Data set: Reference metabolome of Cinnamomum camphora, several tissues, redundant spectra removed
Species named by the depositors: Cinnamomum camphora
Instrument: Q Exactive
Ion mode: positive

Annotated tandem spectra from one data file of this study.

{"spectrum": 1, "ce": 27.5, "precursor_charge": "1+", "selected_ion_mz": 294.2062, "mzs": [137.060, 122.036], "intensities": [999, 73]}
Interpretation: The ion is C17H28NO3+. Class: Phenols. Confidence 1.00.
Annotated peaks: 137.060: C8H9O2+

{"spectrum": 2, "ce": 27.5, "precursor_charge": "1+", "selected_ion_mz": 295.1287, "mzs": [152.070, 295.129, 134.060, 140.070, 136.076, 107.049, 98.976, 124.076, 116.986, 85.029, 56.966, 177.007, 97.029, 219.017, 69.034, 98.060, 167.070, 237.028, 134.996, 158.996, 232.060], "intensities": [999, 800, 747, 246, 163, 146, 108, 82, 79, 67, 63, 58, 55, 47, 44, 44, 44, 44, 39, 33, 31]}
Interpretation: Ion C14H19N2O5+, likely [M+H]+ of C14H18N2O5; structure open. Confidence 0.91.
Annotated peaks: 69.034: C4H5O+ | 85.029: C4H5O2+ | 97.029: C5H5O2+ | 98.060: C5H8NO+ | 107.049: C7H7O+ | 124.076: C7H10NO+ | 134.060: C8H8NO+ | 136.076: C8H10NO+ | 140.070: C7H10NO2+ | 152.070: C8H10NO2+ | 167.070: C9H11O3+ | 295.129: C14H19N2O5+ (precursor)

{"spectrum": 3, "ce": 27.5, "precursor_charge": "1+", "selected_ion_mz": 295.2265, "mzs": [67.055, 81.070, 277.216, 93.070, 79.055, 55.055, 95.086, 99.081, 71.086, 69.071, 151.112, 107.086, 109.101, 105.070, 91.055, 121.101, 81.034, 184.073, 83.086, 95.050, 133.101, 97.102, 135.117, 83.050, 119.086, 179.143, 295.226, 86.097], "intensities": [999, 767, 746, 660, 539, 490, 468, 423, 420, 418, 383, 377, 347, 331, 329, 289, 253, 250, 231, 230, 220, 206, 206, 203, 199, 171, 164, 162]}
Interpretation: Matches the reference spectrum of FA 18:3;O: C18H30O3, ion [M+H]+.
Annotated peaks: 55.055: C4H7+ | 67.055: C5H7+ | 69.071: C5H9+ | 71.086: C5H11+ | 79.055: C6H7+ | 81.034: C5H5O+ | 81.070: C6H9+ | 83.050: C5H7O+ | 83.086: C6H11+ | 91.055: C7H7+ | 93.070: C7H9+ | 95.050: C6H7O+ | 95.086: C7H11+ | 97.102: C7H13+ | 99.081: C6H11O+ | 105.070: C8H9+ | 107.086: C8H11+ | 109.101: C8H13+ | 119.086: C9H11+ | 121.101: C9H13+ | 133.101: C10H13+ | 135.117: C10H15+ | 151.112: C10H15O+ | 179.143: C12H19O+ | 277.216: C18H29O2+ | 295.226: C18H31O3+ (precursor)

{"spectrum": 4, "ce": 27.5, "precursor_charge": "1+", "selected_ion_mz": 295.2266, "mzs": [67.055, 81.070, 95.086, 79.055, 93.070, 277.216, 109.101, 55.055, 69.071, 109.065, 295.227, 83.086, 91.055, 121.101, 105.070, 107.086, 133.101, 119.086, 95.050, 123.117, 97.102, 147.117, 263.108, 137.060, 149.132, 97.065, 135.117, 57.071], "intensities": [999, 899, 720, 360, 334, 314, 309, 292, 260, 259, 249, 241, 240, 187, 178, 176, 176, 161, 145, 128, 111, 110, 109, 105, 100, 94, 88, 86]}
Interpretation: The ion is C18H31O3+. Confidence 1.00.
Annotated peaks: 55.055: C4H7+ | 57.071: C4H9+ | 67.055: C5H7+ | 69.071: C5H9+ | 79.055: C6H7+ | 81.070: C6H9+ | 83.086: C6H11+ | 91.055: C7H7+ | 93.070: C7H9+ | 95.050: C6H7O+ | 95.086: C7H11+ | 97.065: C6H9O+ | 97.102: C7H13+ | 105.070: C8H9+ | 107.086: C8H11+ | 109.065: C7H9O+ | 109.101: C8H13+ | 119.086: C9H11+ | 121.101: C9H13+ | 123.117: C9H15+ | 133.101: C10H13+ | 135.117: C10H15+ | 137.060: C8H9O2+ | 147.117: C11H15+ | 149.132: C11H17+ | 277.216: C18H29O2+ | 295.227: C18H31O3+ (precursor)

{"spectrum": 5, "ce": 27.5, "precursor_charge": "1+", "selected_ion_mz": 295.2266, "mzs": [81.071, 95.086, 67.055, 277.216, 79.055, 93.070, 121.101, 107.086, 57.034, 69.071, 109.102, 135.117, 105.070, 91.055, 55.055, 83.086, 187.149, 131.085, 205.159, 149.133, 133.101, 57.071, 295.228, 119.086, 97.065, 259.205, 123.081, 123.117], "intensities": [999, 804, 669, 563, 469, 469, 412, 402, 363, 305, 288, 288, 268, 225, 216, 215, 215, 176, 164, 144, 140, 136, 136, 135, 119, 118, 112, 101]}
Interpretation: The ion is C18H31O3+. Confidence 1.00.
Annotated peaks: 55.055: C4H7+ | 57.034: C3H5O+ | 57.071: C4H9+ | 67.055: C5H7+ | 69.071: C5H9+ | 79.055: C6H7+ | 81.071: C6H9+ | 83.086: C6H11+ | 91.055: C7H7+ | 93.070: C7H9+ | 95.086: C7H11+ | 97.065: C6H9O+ | 105.070: C8H9+ | 107.086: C8H11+ | 109.102: C8H13+ | 119.086: C9H11+ | 121.101: C9H13+ | 123.081: C8H11O+ | 123.117: C9H15+ | 131.085: C10H11+ | 133.101: C10H13+ | 135.117: C10H15+ | 149.133: C11H17+ | 205.159: C14H21O+ | 259.205: C18H27O+ | 277.216: C18H29O2+ | 295.228: C18H31O3+ (precursor)

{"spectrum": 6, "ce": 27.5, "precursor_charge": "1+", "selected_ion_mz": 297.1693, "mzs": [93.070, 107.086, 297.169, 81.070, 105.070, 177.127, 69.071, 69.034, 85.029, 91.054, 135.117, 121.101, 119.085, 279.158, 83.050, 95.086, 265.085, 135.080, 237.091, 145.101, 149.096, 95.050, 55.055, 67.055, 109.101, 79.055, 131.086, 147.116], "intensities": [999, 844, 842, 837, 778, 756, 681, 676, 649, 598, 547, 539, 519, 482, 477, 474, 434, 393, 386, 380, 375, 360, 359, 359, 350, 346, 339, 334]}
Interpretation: The ion is C16H25O5+. Confidence 1.00.
Annotated peaks: 55.055: C4H7+ | 67.055: C5H7+ | 69.034: C4H5O+ | 69.071: C5H9+ | 79.055: C6H7+ | 81.070: C6H9+ | 83.050: C5H7O+ | 85.029: C4H5O2+ | 91.054: C7H7+ | 93.070: C7H9+ | 95.050: C6H7O+ | 95.086: C7H11+ | 105.070: C8H9+ | 107.086: C8H11+ | 109.101: C8H13+ | 119.085: C9H11+ | 121.101: C9H13+ | 131.086: C10H11+ | 135.080: C9H11O+ | 135.117: C10H15+ | 145.101: C11H13+ | 147.116: C11H15+ | 149.096: C10H13O+ | 177.127: C12H17O+ | 279.158: C16H23O4+ | 297.169: C16H25O5+ (precursor)

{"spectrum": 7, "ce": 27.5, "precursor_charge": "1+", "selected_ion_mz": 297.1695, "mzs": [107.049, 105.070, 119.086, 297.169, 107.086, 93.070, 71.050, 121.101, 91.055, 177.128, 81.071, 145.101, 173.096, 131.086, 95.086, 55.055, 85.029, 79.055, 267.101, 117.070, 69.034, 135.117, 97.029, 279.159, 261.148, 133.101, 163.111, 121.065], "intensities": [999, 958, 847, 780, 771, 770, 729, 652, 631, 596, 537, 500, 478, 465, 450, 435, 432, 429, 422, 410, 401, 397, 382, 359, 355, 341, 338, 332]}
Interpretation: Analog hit: Dihydroartemisinin | CC1CCC2C(C)C(O)OC3OC4(C)CCC1C32OO4 | [M+H-H2O]+ | delta +30.0106 | +CH2O. Ion formula C16H25O5+. The scaffold is a hypothesis.
Annotated peaks: 55.055: C4H7+ | 71.050: C4H7O+ | 79.055: C6H7+ | 81.071: C6H9+ | 91.055: C7H7+ | 93.070: C7H9+ | 95.086: C7H11+ | 105.070: C8H9+ | 107.086: C8H11+ | 117.070: C9H9+ | 119.086: C9H11+ | 121.065: C8H9O+ | 121.101: C9H13+ | 131.086: C10H11+ | 133.101: C10H13+ | 135.117: C10H15+ | 145.101: C11H13+ | 163.111: C11H15O+ | 177.128: C12H17O+ | 261.148: C16H21O3+ | 279.159: C16H23O4+ | 297.169: C16H25O5+ (precursor)

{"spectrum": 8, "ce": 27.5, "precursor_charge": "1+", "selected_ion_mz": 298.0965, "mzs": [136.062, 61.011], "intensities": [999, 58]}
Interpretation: Neutral formula C11H15N5O3S ([M+H]+); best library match 5'-methylthioadenosine, SMILES CSCC1OC(n2cnc3c(N)ncnc32)C(O)C1O.
Annotated peaks: 61.011: C2H5S+ | 136.062: C5H6N5+ protonated adenine

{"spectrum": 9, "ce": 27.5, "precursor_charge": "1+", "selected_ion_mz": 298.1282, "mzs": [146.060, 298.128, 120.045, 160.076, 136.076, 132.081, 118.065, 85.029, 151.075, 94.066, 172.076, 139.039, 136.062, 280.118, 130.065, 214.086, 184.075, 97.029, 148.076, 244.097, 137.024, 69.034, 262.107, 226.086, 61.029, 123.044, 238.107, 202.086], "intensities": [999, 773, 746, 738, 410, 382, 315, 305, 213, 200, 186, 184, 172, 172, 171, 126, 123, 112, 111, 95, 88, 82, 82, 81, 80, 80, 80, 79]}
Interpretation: Ion C14H20NO6+, likely [M+H]+ of C14H19NO6; structure open. Confidence 0.83.
Annotated peaks: 61.029: C2H5O2+ | 69.034: C4H5O+ | 85.029: C4H5O2+ | 94.066: C6H8N+ | 97.029: C5H5O2+ | 118.065: C8H8N+ | 120.045: C7H6NO+ | 123.044: C7H7O2+ | 130.065: C9H8N+ | 132.081: C9H10N+ | 136.076: C8H10NO+ | 137.024: C7H5O3+ | 139.039: C7H7O3+ | 146.060: C9H8NO+ | 148.076: C9H10NO+ | 151.075: C9H11O2+ | 160.076: C10H10NO+ | 172.076: C11H10NO+ | 184.075: C12H10NO+ | 202.086: C12H12NO2+ | 214.086: C13H12NO2+ | 226.086: C14H12NO2+ | 238.107: C12H16NO4+ | 244.097: C14H14NO3+ | 262.107: C14H16NO4+ | 280.118: C14H18NO5+ | 298.128: C14H20NO6+ (precursor)
Candidates for C14H19NO6 [M+H]+, with the chance of each: Nc1ccccc1C(=O)CC1OC(CO)C(O)C(O)C1O (in silico) (0.13) | N-(4-acetylphenyl)-beta-d-galactopyranosylamine, CC(=O)c1ccc(NC2OC(CO)C(O)C(O)C2O)cc1 (0.04) | other (0.83)

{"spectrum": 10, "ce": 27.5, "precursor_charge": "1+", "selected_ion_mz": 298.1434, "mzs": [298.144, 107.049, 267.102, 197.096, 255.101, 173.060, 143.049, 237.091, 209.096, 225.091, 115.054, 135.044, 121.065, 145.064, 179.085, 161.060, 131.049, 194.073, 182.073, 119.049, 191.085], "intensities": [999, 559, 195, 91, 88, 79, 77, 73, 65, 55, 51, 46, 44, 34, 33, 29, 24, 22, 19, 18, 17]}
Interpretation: The ion is C18H20NO3+. Confidence 1.00.
Annotated peaks: 107.049: C7H7O+ | 115.054: C9H7+ | 121.065: C8H9O+ | 131.049: C9H7O+ | 135.044: C8H7O2+ | 143.049: C10H7O+ | 145.064: C10H9O+ | 161.060: C10H9O2+ | 173.060: C11H9O2+ | 179.085: C14H11+ | 197.096: C14H13O+ | 209.096: C15H13O+ | 225.091: C15H13O2+ | 237.091: C16H13O2+ | 255.101: C16H15O3+ | 267.102: C17H15O3+ | 298.144: C18H20NO3+ (precursor)

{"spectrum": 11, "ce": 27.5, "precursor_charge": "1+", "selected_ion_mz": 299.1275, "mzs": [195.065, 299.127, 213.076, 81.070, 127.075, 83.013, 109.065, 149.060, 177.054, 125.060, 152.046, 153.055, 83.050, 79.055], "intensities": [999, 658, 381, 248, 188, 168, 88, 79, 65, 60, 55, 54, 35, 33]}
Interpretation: Ion C18H19O4+, likely [M+H]+ of C18H18O4; structure open. Confidence 0.96.
Annotated peaks: 81.070: C6H9+ | 83.013: C4H3O2+ | 109.065: C7H9O+ | 125.060: C7H9O2+ | 127.075: C7H11O2+ | 149.060: C9H9O2+ | 153.055: C8H9O3+ | 177.054: C10H9O3+ | 195.065: C10H11O4+ | 299.127: C18H19O4+ (precursor)
Candidates for C18H18O4 [M+H]+, with the chance of each: CC1=C(O)C(C)(C)C2=C(C(=O)CC(c3ccccc3)O2)C1=O (0.24) | CC1=C(O)C(C)(C)C(=O)C2=C1OC(c1ccccc1)CC2=O (0.10) | CC1C(=O)C(C(=O)C=Cc2ccccc2)C(=O)C(C)(C)C1=O (0.07) | other (0.59)

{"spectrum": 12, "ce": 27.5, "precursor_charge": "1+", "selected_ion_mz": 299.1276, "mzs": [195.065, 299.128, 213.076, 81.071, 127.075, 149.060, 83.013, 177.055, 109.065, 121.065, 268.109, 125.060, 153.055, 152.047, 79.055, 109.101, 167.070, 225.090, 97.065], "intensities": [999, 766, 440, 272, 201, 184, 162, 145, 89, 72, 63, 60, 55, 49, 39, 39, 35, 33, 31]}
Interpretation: Ion C18H19O4+, likely [M+H]+ of C18H18O4; structure open. Confidence 0.94.
Annotated peaks: 81.071: C6H9+ | 83.013: C4H3O2+ | 109.065: C7H9O+ | 121.065: C8H9O+ | 125.060: C7H9O2+ | 127.075: C7H11O2+ | 149.060: C9H9O2+ | 153.055: C8H9O3+ | 177.055: C10H9O3+ | 195.065: C10H11O4+ | 299.128: C18H19O4+ (precursor)
Candidates for C18H18O4 [M+H]+, with the chance of each: CC1=C(O)C(C)(C)C2=C(C(=O)CC(c3ccccc3)O2)C1=O (0.24) | CC1=C(O)C(C)(C)C(=O)C2=C1OC(c1ccccc1)CC2=O (0.10) | CC1C(=O)C(C(=O)C=Cc2ccccc2)C(=O)C(C)(C)C1=O (0.07) | other (0.59)

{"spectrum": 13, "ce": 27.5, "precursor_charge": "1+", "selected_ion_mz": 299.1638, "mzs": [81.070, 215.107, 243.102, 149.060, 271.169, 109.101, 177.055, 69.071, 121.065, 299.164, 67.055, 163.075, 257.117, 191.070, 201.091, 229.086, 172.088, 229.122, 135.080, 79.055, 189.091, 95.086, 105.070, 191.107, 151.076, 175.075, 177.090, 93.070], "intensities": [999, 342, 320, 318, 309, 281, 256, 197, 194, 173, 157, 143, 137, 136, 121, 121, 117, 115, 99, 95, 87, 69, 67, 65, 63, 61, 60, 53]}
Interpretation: The ion is C19H23O3+. Confidence 0.99.
Annotated peaks: 67.055: C5H7+ | 69.071: C5H9+ | 79.055: C6H7+ | 81.070: C6H9+ | 93.070: C7H9+ | 95.086: C7H11+ | 105.070: C8H9+ | 109.101: C8H13+ | 121.065: C8H9O+ | 135.080: C9H11O+ | 149.060: C9H9O2+ | 151.076: C9H11O2+ | 163.075: C10H11O2+ | 172.088: C12H12O+• | 175.075: C11H11O2+ | 177.055: C10H9O3+ | 189.091: C12H13O2+ | 191.070: C11H11O3+ | 191.107: C12H15O2+ | 201.091: C13H13O2+ | 215.107: C14H15O2+ | 229.086: C14H13O3+ | 229.122: C15H17O2+ | 243.102: C15H15O3+ | 257.117: C16H17O3+ | 271.169: C18H23O2+ | 299.164: C19H23O3+ (precursor)

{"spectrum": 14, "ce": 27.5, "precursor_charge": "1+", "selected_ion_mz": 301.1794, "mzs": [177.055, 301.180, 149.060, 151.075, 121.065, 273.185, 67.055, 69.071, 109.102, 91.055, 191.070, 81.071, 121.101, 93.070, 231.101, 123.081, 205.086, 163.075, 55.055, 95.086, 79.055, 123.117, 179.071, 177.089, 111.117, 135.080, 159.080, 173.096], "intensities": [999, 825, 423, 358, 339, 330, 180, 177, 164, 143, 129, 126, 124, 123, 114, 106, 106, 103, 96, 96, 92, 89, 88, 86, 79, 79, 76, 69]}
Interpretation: The ion is C19H25O3+. Confidence 0.99.
Annotated peaks: 55.055: C4H7+ | 67.055: C5H7+ | 69.071: C5H9+ | 79.055: C6H7+ | 81.071: C6H9+ | 91.055: C7H7+ | 93.070: C7H9+ | 95.086: C7H11+ | 109.102: C8H13+ | 111.117: C8H15+ | 121.065: C8H9O+ | 121.101: C9H13+ | 123.081: C8H11O+ | 123.117: C9H15+ | 135.080: C9H11O+ | 149.060: C9H9O2+ | 151.075: C9H11O2+ | 159.080: C11H11O+ | 163.075: C10H11O2+ | 173.096: C12H13O+ | 177.055: C10H9O3+ | 179.071: C10H11O3+ | 191.070: C11H11O3+ | 205.086: C12H13O3+ | 231.101: C14H15O3+ | 273.185: C18H25O2+ | 301.180: C19H25O3+ (precursor)

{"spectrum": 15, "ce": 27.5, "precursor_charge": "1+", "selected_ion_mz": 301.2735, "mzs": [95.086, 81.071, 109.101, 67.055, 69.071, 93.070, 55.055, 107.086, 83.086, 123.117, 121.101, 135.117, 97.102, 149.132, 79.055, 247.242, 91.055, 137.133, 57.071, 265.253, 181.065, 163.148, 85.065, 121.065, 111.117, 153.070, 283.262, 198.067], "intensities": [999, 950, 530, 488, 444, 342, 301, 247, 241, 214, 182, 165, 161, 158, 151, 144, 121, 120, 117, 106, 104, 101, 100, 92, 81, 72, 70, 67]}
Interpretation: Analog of FA 18:2;O; mass difference +4.0313, +H4. That gives C18H36O3 ([M+H]+). Likely change: four more hydrogens. The formula is firmer than the structure.
Annotated peaks: 55.055: C4H7+ | 57.071: C4H9+ | 67.055: C5H7+ | 69.071: C5H9+ | 79.055: C6H7+ | 81.071: C6H9+ | 83.086: C6H11+ | 85.065: C5H9O+ | 91.055: C7H7+ | 93.070: C7H9+ | 95.086: C7H11+ | 97.102: C7H13+ | 107.086: C8H11+ | 109.101: C8H13+ | 111.117: C8H15+ | 121.101: C9H13+ | 123.117: C9H15+ | 135.117: C10H15+ | 137.133: C10H17+ | 149.132: C11H17+ | 163.148: C12H19+ | 247.242: C18H31+ | 265.253: C18H33O+

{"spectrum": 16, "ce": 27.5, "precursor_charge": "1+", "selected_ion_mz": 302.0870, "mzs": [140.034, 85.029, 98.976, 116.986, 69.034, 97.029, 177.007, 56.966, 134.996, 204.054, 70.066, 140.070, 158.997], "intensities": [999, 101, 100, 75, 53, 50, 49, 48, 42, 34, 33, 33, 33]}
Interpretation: Ion C12H16NO8+, likely [M+H]+ of C12H15NO8; structure open. Confidence 0.93.
Annotated peaks: 69.034: C4H5O+ | 85.029: C4H5O2+ | 97.029: C5H5O2+ | 140.034: C6H6NO3+
Candidates for C12H15NO8 [M+H]+, with the chance of each: O=C(O)c1cn(C2OC(CO)C(O)C(O)C2O)ccc1=O (in silico) (0.10) | O=C(O)c1cnccc1OC1OC(CO)C(O)C(O)C1O (0.07) | other (0.83)

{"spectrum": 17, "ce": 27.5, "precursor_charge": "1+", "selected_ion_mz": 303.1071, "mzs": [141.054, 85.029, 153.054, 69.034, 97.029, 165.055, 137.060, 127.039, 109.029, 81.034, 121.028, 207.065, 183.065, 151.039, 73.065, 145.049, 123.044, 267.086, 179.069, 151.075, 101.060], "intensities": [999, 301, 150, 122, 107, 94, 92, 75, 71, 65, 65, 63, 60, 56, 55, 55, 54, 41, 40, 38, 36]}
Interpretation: Ion C13H19O8+, likely [M+H]+ of C13H18O8; structure open. Class: Organooxygen compounds. Confidence 0.98.
Annotated peaks: 69.034: C4H5O+ | 73.065: C4H9O+ | 81.034: C5H5O+ | 85.029: C4H5O2+ | 97.029: C5H5O2+ | 109.029: C6H5O2+ | 121.028: C7H5O2+ | 123.044: C7H7O2+ | 127.039: C6H7O3+ | 137.060: C8H9O2+ | 141.054: C7H9O3+ | 145.049: C6H9O4+ | 151.039: C8H7O3+ | 153.054: C8H9O3+ | 165.055: C9H9O3+ | 179.069: C10H11O3+ | 183.065: C9H11O4+ | 207.065: C11H11O4+ | 267.086: C13H15O6+

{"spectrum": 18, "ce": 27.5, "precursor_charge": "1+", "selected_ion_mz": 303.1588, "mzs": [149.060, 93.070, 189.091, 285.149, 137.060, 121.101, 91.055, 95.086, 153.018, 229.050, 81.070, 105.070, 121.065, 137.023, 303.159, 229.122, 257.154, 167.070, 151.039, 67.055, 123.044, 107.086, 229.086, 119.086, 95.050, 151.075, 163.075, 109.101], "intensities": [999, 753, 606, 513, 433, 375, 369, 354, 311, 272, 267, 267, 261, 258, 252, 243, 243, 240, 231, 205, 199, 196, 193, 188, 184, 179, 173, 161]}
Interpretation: The ion is C18H23O4+. Confidence 1.00.
Annotated peaks: 67.055: C5H7+ | 81.070: C6H9+ | 91.055: C7H7+ | 93.070: C7H9+ | 95.050: C6H7O+ | 95.086: C7H11+ | 105.070: C8H9+ | 107.086: C8H11+ | 109.101: C8H13+ | 119.086: C9H11+ | 121.065: C8H9O+ | 121.101: C9H13+ | 123.044: C7H7O2+ | 137.023: C7H5O3+ | 137.060: C8H9O2+ | 149.060: C9H9O2+ | 151.039: C8H7O3+ | 151.075: C9H11O2+ | 153.018: C7H5O4+ | 163.075: C10H11O2+ | 167.070: C9H11O3+ | 189.091: C12H13O2+ | 229.086: C14H13O3+ | 229.122: C15H17O2+ | 257.154: C17H21O2+ | 285.149: C18H21O3+ | 303.159: C18H23O4+ (precursor)

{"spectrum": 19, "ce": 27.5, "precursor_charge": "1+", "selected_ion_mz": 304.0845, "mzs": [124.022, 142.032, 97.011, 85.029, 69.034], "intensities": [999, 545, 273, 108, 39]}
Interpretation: The ion is best explained as C12H18NO6S+.
Annotated peaks: 85.029: C4H5O2+ | 97.011: C5H5S+ | 124.022: C6H6NS+ | 142.032: C6H8NOS+

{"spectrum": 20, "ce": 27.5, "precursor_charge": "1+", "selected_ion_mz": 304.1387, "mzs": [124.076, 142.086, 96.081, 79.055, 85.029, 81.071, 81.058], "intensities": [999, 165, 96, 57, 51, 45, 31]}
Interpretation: The ion is C13H22NO7+. Confidence 1.00.
Annotated peaks: 79.055: C6H7+ | 81.071: C6H9+ | 85.029: C4H5O2+ | 96.081: C6H10N+ | 124.076: C7H10NO+ | 142.086: C7H12NO2+

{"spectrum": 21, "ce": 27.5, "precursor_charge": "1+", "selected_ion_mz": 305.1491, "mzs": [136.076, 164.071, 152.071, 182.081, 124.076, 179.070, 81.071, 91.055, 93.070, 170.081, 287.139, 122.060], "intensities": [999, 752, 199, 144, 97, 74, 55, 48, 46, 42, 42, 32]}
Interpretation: The ion is C16H21N2O4+. Confidence 1.00.
Annotated peaks: 81.071: C6H9+ | 91.055: C7H7+ | 93.070: C7H9+ | 124.076: C7H10NO+ | 136.076: C8H10NO+ | 152.071: C8H10NO2+ | 164.071: C9H10NO2+ | 170.081: C8H12NO3+ | 179.070: C10H11O3+ | 182.081: C9H12NO3+ | 287.139: C16H19N2O3+

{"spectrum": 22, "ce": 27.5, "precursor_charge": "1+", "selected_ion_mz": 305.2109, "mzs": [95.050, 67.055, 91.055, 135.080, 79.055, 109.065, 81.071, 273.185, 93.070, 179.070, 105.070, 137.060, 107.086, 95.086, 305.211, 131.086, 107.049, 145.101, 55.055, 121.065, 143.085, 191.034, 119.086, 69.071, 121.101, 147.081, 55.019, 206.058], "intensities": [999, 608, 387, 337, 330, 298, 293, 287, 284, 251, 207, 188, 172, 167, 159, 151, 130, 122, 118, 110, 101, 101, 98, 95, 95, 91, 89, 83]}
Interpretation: The ion is C19H29O3+. Confidence 0.99.
Annotated peaks: 55.019: C3H3O+ | 55.055: C4H7+ | 67.055: C5H7+ | 69.071: C5H9+ | 79.055: C6H7+ | 81.071: C6H9+ | 91.055: C7H7+ | 93.070: C7H9+ | 95.050: C6H7O+ | 95.086: C7H11+ | 105.070: C8H9+ | 107.049: C7H7O+ | 107.086: C8H11+ | 109.065: C7H9O+ | 119.086: C9H11+ | 121.065: C8H9O+ | 121.101: C9H13+ | 131.086: C10H11+ | 135.080: C9H11O+ | 137.060: C8H9O2+ | 143.085: C11H11+ | 145.101: C11H13+ | 147.081: C10H11O+ | 179.070: C10H11O3+ | 273.185: C18H25O2+ | 305.211: C19H29O3+ (precursor)
Candidates for C19H28O3 [M+H]+, with the chance of each: CCC#CCC1C(=O)C=CC1CCCCCCCC(=O)OC (0.10) | methyl 12-hexa-1,3-dienoxydodeca-6,9,11-trienoate, CCC=CC=COC=CC=CCC=CCCCCC(=O)OC (0.04) | other (0.86)
